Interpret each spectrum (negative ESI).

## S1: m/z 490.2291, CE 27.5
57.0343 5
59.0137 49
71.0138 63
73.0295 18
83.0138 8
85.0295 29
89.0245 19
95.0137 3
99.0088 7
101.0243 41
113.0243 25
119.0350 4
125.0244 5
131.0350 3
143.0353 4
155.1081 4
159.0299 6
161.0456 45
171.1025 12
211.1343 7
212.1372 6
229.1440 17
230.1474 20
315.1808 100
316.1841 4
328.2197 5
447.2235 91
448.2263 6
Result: Best ion formula, uncertain: C22H36NO11-.
Peak formulas, by exact mass: 447.2235 C21H35O10- loss of HNCO; 315.1808 C16H27O6-; 229.1440 C12H21O4-; 211.1343 C12H19O3-; 171.1025 C9H15O3-; 161.0456 C6H9O5-; 159.0299 C6H7O5-; 155.1081 C9H15O2-; 125.0244 C6H5O3-; 119.0350 C4H7O4-; 113.0243 C5H5O3-; 101.0243 C4H5O3-; 99.0088 C4H3O3-; 89.0245 C3H5O3-; 85.0295 C4H5O2-; 83.0138 C4H3O2-; 73.0295 C3H5O2-; 71.0138 C3H3O2-; 59.0137 C2H3O2-; 57.0343 C3H5O-

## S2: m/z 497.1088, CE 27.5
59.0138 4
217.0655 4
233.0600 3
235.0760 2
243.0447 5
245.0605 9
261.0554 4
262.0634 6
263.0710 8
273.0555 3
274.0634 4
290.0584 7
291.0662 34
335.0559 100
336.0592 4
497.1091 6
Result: Ion C25H21O11-, likely [M-H]- of C25H22O11; structure open.
Possible structures for C25H22O11 [M-H]- (probability): Elenoside, O=C1OCc2c1cc1ccc(O)c(OC3OC(CO)C(O)C(O)C3O)c1c2-c1ccc2c(c1)OCO2 (0.44); O=C1OC(C(=O)O)c2cc(O)c(OC3OC(CO)C(O)C(O)C3O)c3c(-c4ccccc4)ccc1c23 (0.04); other (0.52)
Peak formulas, by exact mass: 497.1091 precursor; 335.0559 C19H11O6-; 291.0662 C18H11O4-; 263.0710 C17H11O3-; 245.0605 C17H9O2-

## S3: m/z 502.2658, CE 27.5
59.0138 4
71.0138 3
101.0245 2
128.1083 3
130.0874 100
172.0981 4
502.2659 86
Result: Ion C24H40NO10-, likely [M-H]- of C24H41NO10; structure open.
Peak formulas, by exact mass: 502.2659 precursor; 172.0981 C8H14NO3-; 130.0874 C6H12NO2-; 59.0138 C2H3O2-

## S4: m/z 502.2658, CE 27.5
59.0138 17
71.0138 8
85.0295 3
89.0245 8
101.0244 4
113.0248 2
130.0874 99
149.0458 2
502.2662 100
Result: Composition C24H40NO10-; not identified further.
Peak formulas, by exact mass: 502.2662 precursor; 130.0874 C6H12NO2-; 101.0244 C4H5O3-; 89.0245 C3H5O3-; 71.0138 C3H3O2-; 59.0138 C2H3O2-

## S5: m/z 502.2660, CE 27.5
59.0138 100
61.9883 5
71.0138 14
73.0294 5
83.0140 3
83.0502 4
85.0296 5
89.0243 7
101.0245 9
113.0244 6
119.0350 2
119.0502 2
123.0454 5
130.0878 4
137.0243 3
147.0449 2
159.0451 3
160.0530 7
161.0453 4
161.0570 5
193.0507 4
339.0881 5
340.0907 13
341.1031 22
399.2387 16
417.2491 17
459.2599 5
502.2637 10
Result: Composition C24H40NO10-; not identified further.
Peak formulas, by exact mass: 502.2637 precursor; 459.2599 C23H39O9- loss of HNCO; 417.2491 C21H37O8- loss of C3H3NO2; 399.2387 C21H35O7-; 130.0878 C6H12NO2-; 123.0454 C7H7O2-; 113.0244 C5H5O3-; 101.0245 C4H5O3-; 89.0243 C3H5O3-; 85.0296 C4H5O2-; 73.0294 C3H5O2-; 71.0138 C3H3O2-; 59.0138 C2H3O2-

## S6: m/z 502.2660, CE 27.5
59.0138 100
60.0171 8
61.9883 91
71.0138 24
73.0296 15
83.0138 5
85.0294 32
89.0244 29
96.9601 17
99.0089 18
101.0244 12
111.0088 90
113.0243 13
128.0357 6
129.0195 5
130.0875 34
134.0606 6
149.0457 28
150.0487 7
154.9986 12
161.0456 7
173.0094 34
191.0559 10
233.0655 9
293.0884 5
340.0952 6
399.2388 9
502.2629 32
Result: Best ion formula, uncertain: C24H40NO10-.
Peak formulas, by exact mass: 502.2629 precursor; 399.2388 C21H35O7-; 293.0884 C11H17O9-; 191.0559 C7H11O6-; 173.0094 C6H5O6-; 161.0456 C6H9O5-; 149.0457 C5H9O5-; 134.0606 C8H8NO-; 130.0875 C6H12NO2-; 129.0195 C5H5O4-; 128.0357 C5H6NO3-; 113.0243 C5H5O3-; 111.0088 C5H3O3-; 101.0244 C4H5O3-; 99.0089 C4H3O3-; 89.0244 C3H5O3-; 85.0294 C4H5O2-; 83.0138 C4H3O2-; 73.0296 C3H5O2-; 71.0138 C3H3O2-; 59.0138 C2H3O2-

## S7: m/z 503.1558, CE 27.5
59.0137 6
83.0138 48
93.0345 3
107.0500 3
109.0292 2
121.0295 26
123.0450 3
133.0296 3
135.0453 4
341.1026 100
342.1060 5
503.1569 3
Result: Ion C25H27O11-, likely [M-H]- of C25H28O11; structure open. Class: Lignan glycosides.
Peak formulas, by exact mass: 503.1569 precursor; 341.1026 C19H17O6-; 121.0295 C7H5O2-; 83.0138 C4H3O2-; 59.0137 C2H3O2-

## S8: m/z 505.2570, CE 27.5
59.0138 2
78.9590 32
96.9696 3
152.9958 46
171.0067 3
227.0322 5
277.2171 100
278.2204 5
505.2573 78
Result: [M-H]- of LPG 18:3, C24H43O9P (rule-based lipid annotation).
Peak formulas, by exact mass: 505.2573 precursor; 277.2171 C18H29O2-; 227.0322 C6H12O7P-; 152.9958 C3H6O5P-; 78.9590 O3P-

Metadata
Study organism: Rostellularia procumbens
MS platform: Q Exactive
Title: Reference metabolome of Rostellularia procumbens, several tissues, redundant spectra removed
